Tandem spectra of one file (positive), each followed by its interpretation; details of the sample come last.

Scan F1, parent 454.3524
Intense: 401.305 [C26H41O3+ loss of 2 H2O + NH3] | Moderate: 129.091 [C7H13O2+], 365.283 [C26H37O+ loss of H11NO4], 383.294 [C26H39O2+ loss of H9NO3] | Faint: 95.085 [C7H11+], 98.060, 107.086 [C8H11+], 145.101 [C11H13+], 159.117 [C12H15+], 199.148 [C15H19+]
Interpretation: Composition C26H48NO5+; not identified further. (p = 1.00). RT 287 s.

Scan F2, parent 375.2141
Intense: 357.203 [C20H30NaO4+ loss of H2O], 375.214 [precursor] | Moderate: 205.083 [C10H14NaO3+ loss of C10H18O2] | Faint: 81.070, 95.085, 107.085, 109.101, 121.101, 135.116, 357.239
Interpretation: Composition C20H32NaO5+; not identified further. (p = 0.99). RT 288 s.
Structure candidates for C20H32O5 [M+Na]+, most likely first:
  Prostaglandin E2, CCCCCC(O)C=CC1C(O)CC(=O)C1CC=CCCCC(=O)O 0.10
  PGI2, CCCCCC(O)C=CC1C(O)CC2OC(=CCCCC(=O)O)CC21 0.05
  something else 0.85

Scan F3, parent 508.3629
Intense: 72.081 [C4H10N+], 118.086 [C5H12NO2+] | Moderate: 355.263 | Faint: 159.117, 312.195, 508.366 [precursor]
Interpretation: Likely formula C29H49NO6 ([M+H]+, ion C29H50NO6+). Class: Steroids and steroid derivatives. (p = 0.92). RT 289 s.
Structure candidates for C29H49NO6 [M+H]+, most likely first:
  CC(C)C(NC1CCC2(C)C(C1)CC(O)C1C2CC(O)C2(C)C(C(C)CCC(=O)O)CCC12)C(=O)O (in silico) 0.14
  something else 0.86

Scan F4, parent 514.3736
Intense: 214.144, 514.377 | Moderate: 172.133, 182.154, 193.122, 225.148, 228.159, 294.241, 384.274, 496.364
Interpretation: No annotation. RT 290 s.

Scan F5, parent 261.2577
Intense: 67.055 [C5H7+ loss of C14H26], 81.070 [C6H9+ loss of C13H24], 95.085 [C7H11+ loss of C12H22], 109.101 [C8H13+ loss of C11H20], 261.257 [precursor] | Moderate: 83.086 [C6H11+ loss of C13H22], 97.101 [C7H13+ loss of C12H20], 121.101, 123.117 [C9H15+ loss of C10H18], 135.117
Interpretation: Composition C19H33+; not identified further. (p = 1.00). RT 290 s.

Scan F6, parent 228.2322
Intense: 228.232 [precursor] | Moderate: 60.045 [C2H6NO+ loss of C12H24], 69.070 [C5H9+ loss of C9H21NO], 81.070 [C6H9+ loss of C8H21NO], 83.086 [C6H11+ loss of C8H19NO], 95.085 [C7H11+ loss of C7H19NO], 109.101 [C8H13+ loss of C6H17NO], 198.221 [C13H28N+ loss of CH2O] | Faint: 67.055 [C5H7+ loss of C9H23NO], 97.101 [C7H13+ loss of C7H17NO]
Interpretation: Composition C14H30NO+; not identified further. (p = 1.00). RT 290 s.

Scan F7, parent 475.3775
Intense: 243.211 [C18H27+], 249.185 [C16H25O2+], 439.358 [C30H47O2+ loss of 2 H2O] | Moderate: 95.085 [C7H11+], 107.085 [C8H11+], 109.101 [C8H13+], 121.101, 135.117, 147.117, 229.195 [C17H25+]
Interpretation: Composition C30H51O4+; not identified further. (p = 0.99). RT 293 s.

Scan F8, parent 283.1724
Intense: 79.054 [C6H7+], 81.070 [C6H9+], 93.070 [C7H9+ loss of C9H18O2S], 107.085 [C8H11+ loss of C8H16O2S], 163.148 [C12H19+ loss of C4H8O2S], 283.172 [precursor] | Moderate: 67.055 [C5H7+], 69.070 [C5H9+], 95.085 [C7H11+ loss of C9H16O2S], 121.101
Interpretation: Composition C16H27O2S+; not identified further. Another ion of the same compound would help confirm this. (p = 0.91). RT 295 s.

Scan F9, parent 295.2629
Intense: 67.055 [C5H7+], 81.070 [C6H9+], 93.070 [C7H9+], 95.085 [C7H11+], 109.101 [C8H13+ loss of C11H22O2], 121.101, 135.117, 249.066, 277.216, 281.055
Interpretation: Composition C19H35O2+; not identified further. (p = 1.00). RT 299 s.

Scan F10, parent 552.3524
Intense: 120.065 [C4H10NO3+], 162.076 [C6H12NO4+], 355.263 [C24H35O2+ loss of C6H15NO6] | Moderate: 74.060 [C3H8NO+], 102.055 [C4H8NO2+], 144.065 [C6H10NO3+] | Faint: 56.050 [C3H6N+], 116.070, 245.154 [C16H21O2+], 247.169 [C16H23O2+]
Interpretation: C30H49NO8, [M+H]+: CC(=O)OC(C)C(NC1CCC2(C)C(C1)CC(O)C1C2CC(O)C2(C)C(C(C)CCC(=O)O)CCC12)C(=O)O or an isomer (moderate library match). RT 300 s.

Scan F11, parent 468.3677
Intense: 397.310 [C27H41O2+ loss of H9NO3], 415.320 [C27H43O3+ loss of 2 H2O + NH3] | Moderate: 81.070 [C6H9+], 109.101 [C8H13+], 379.299 [C27H39O+ loss of H11NO4] | Faint: 95.085 [C7H11+], 159.117 [C12H15+], 269.190, 297.222, 468.362
Interpretation: Likely formula C27H46O5 ([M+NH4]+, ion C27H50NO5+). Class: Steroids and steroid derivatives. (p = 0.94). RT 303 s.

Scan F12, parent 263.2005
Intense: 121.101, 263.201 [precursor] | Moderate: 67.055 [C5H7+ loss of C12H20O2], 79.054 [C6H7+ loss of C11H20O2], 81.070 [C6H9+ loss of C11H18O2], 93.070 [C7H9+ loss of C10H18O2], 95.085 [C7H11+ loss of C10H16O2], 107.085 [C8H11+ loss of C9H16O2], 119.085 [C9H11+ loss of C8H16O2], 135.117
Interpretation: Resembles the [M+H]+ spectrum of FA 18:4 ethyl ester (m/z 305.2475); the precursor differs by -C3H6. That gives C17H26O2 ([M+H]+). Suggests C3H6 fewer (shorter chain). Treat the relationship as a lead only. RT 304 s.

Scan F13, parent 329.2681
Intense: 81.070 [C6H9+], 95.085 [C7H11+], 109.101 [C8H13+], 279.232 [C18H31O2+ loss of CH6O2] | Moderate: 67.055 [C5H7+], 93.070 [C7H9+], 121.101, 123.117 [C9H15+], 135.117, 261.222
Interpretation: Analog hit: FA 18:1;O methyl ester | [M+H-H2O]+ | delta +34.0055 | +H2O2. Ion formula C19H37O4+. Most simply two hydroxyls across a double bond, position undetermined. The link is tentative. RT 305 s.

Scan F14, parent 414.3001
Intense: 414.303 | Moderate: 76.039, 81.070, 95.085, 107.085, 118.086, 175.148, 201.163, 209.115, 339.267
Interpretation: Unassigned. RT 306 s.

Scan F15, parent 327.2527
Intense: 67.055 [C5H7+], 81.070 [C6H9+], 93.070 [C7H9+], 95.085 [C7H11+], 97.101 [C7H13+], 109.101 [C8H13+], 125.096 [C8H13O+], 135.117, 277.216 [C18H29O2+ loss of CH6O2], 295.227 [C18H31O3+ loss of CH4O]
Interpretation: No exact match. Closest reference: FA 18:1;O methyl ester ([M+H-H2O]+ 295.2632), shifted by +31.9898 (+O2). Ion formula C19H35O4+. The scaffold is a hypothesis. RT 307 s.

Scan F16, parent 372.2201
Intense: 294.242 [C18H32NO2+ loss of CH2O2S] | Moderate: 67.055 [C5H7+], 81.070 [C6H9+], 93.070 [C7H9+], 95.086 [C7H11+], 107.086 [C8H11+], 276.232 [C18H30NO+ loss of CH4O3S], 336.199 [C19H30NO2S+ loss of 2 H2O], 354.210 [C19H32NO3S+ loss of H2O], 354.252
Interpretation: Composition C19H34NO4S+; not identified further. (p = 0.94). RT 311 s.

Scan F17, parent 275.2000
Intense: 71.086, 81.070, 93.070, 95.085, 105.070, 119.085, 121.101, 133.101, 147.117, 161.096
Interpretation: No confident match or formula. RT 311 s.

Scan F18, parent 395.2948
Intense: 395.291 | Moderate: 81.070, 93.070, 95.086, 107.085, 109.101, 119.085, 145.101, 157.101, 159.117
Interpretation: No annotation. RT 316 s.

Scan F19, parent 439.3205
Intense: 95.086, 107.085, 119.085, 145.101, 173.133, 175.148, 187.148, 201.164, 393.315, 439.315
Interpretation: Unassigned. RT 318 s.

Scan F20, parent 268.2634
Intense: 268.263 [precursor] | Moderate: 81.070 [C6H9+ loss of C11H25NO], 95.085 [C7H11+ loss of C10H23NO], 250.253 [C17H32N+ loss of H2O] | Faint: 67.054 [C5H7+], 69.070 [C5H9+ loss of C12H25NO], 83.086 [C6H11+ loss of C11H23NO], 97.101 [C7H13+ loss of C10H21NO], 109.101 [C8H13+ loss of C9H21NO], 250.224
Interpretation: Composition C17H34NO+; not identified further. (p = 1.00). RT 318 s.

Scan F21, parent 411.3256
Intense: 95.085 [C7H11+], 107.085 [C8H11+], 109.101 [C8H13+], 119.085 [C9H11+], 121.101, 147.117, 163.148 [C12H19+], 187.148 [C14H19+], 201.164 [C15H21+], 411.326 [precursor]
Interpretation: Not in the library, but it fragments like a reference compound (CC(=CCCC(C)C1CCC2(C)C3=CCC4C(C)(C)C(=O)CCC4(C)C3CCC12C)C(=O)O) offset by -44.0262 = -C2H4O. Formula C28H42O2, [M+H]+. The link is tentative. RT 319 s.

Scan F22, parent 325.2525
Intense: 307.242 [C23H31+ loss of H2O], 325.253 [precursor] | Moderate: 81.070 [C6H9+], 95.086 [C7H11+], 109.101 [C8H13+], 215.179 [C16H23+ loss of C7H10O], 281.227 [C21H29+ loss of C2H4O] | Faint: 67.055 [C5H7+], 93.070 [C7H9+], 121.101
Interpretation: Composition C23H33O+; not identified further. (p = 0.95). RT 324 s.

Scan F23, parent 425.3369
Intense: 84.081 [C5H10N+], 147.113, 425.339 [precursor] | Moderate: 130.086 [C6H12NO2+], 279.232 [C18H31O2+ loss of C6H14N2O2] | Faint: 81.070 [C6H9+], 95.085 [C7H11+], 109.101, 129.102, 362.305 [C23H40NO2+ loss of CH5NO2]
Interpretation: Likely formula C24H44N2O4 ([M+H]+, ion C24H45N2O4+). Class: Carboxylic acids and derivatives. (p = 0.97). RT 324 s.

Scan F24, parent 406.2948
Intense: 325.252 [C23H33O+ loss of CH7NO3], 371.258 [C24H35O3+ loss of H2O + NH3] | Moderate: 147.117, 353.247 [C24H33O2+ loss of 2 H2O + NH3], 389.269 [C24H37O4+ loss of NH3] | Faint: 133.101, 145.101 [C11H13+], 213.163 [C16H21+ loss of C8H19NO4], 307.242 [C23H31+ loss of CH9NO4], 335.237 [C24H31O+ loss of H9NO3]
Interpretation: Composition C24H40NO4+; not identified further. (p = 1.00). RT 333 s.

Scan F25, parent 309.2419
Intense: 67.055 [C5H7+], 81.070 [C6H9+], 93.070 [C7H9+], 95.085 [C7H11+], 107.086 [C8H11+], 121.101, 135.117, 249.221, 277.216, 291.195
Interpretation: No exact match. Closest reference: FA 18:2;O ([M+H]+ 297.2424), shifted by +12.0000 (+C). So [M+H]+ of C19H32O3. The formula is firmer than the structure. RT 334 s.

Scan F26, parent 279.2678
Intense: 67.055 [C5H7+], 81.070 [C6H9+ loss of C13H26O], 95.085 [C7H11+ loss of C12H24O], 109.101 [C8H13+ loss of C11H22O] | Moderate: 69.070 [C5H9+], 83.086 [C6H11+ loss of C13H24O], 93.070 [C7H9+ loss of C12H26O], 107.085 [C8H11+ loss of C11H24O], 121.101, 123.117 [C9H15+ loss of C10H20O]
Interpretation: Composition C19H35O+; not identified further. (p = 1.00). RT 336 s.

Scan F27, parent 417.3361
Intense: 81.070 [C6H9+], 95.086 [C7H11+], 109.101 [C8H13+], 119.085 [C9H11+], 145.101 [C11H13+], 251.179, 381.315 [C27H41O+ loss of 2 H2O], 399.326 [C27H43O2+ loss of H2O], 417.337 [precursor] | Moderate: 120.089
Interpretation: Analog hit: Alfaxalone | CC(=O)C1CCC2C3CCC4CC(O)CCC4(C)C3C(=O)CC12C | [M+H]+ | delta +84.0939 | +C6H12. Formula C27H44O3, [M+H]+. The scaffold is a hypothesis. RT 340 s.

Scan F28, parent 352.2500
Intense: 124.006 [C2H6NO3S+], 265.216 [C17H29O2+ loss of H9NO2S], 334.240 [C17H36NO3S+ loss of H2O], 352.250 [precursor] | Moderate: 67.055 [C5H7+], 69.070 [C5H9+], 81.070 [C6H9+], 95.086 [C7H11+], 109.101 [C8H13+], 252.268 [C17H34N+ loss of H4O4S]
Interpretation: Likely formula C17H37NO4S ([M+H]+, ion C17H38NO4S+). Class: Organic sulfonic acids and derivatives. (p = 0.93). RT 345 s.
Structure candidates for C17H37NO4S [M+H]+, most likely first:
  Capnine, CC(C)CCCCCCCCCCCC(O)C(N)CS(=O)(=O)O 0.30
  CCCCCCCCCCCCCCC(O)C(N)CS(=O)(=O)O (in silico) 0.08
  something else 0.62

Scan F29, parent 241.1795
Intense: 71.049 [C4H7O+ loss of C10H18O2] | Moderate: 67.055 [C5H7+ loss of C9H18O3], 81.070 [C6H9+ loss of C8H16O3], 93.070 [C7H9+ loss of C7H16O3], 95.085 [C7H11+ loss of C7H14O3], 133.101, 135.117, 149.132 [C11H17+ loss of C3H8O3], 159.117 [C12H15+ loss of C2H10O3], 177.127 [C12H17O+ loss of C2H8O2]
Interpretation: Likely formula C14H24O3 ([M+H]+, ion C14H25O3+). (p = 0.86). RT 348 s.
Structure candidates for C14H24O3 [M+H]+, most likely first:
  methyl 12-methoxydodeca-9,11-dienoate, COC=CC=CCCCCCCCC(=O)OC 0.21
  something else 0.79

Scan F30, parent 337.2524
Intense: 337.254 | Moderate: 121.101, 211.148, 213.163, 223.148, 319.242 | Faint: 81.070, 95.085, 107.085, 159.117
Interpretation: Unknown. RT 351 s.

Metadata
Source given for the study: environmental samples
Acquired on: Q Exactive
Method: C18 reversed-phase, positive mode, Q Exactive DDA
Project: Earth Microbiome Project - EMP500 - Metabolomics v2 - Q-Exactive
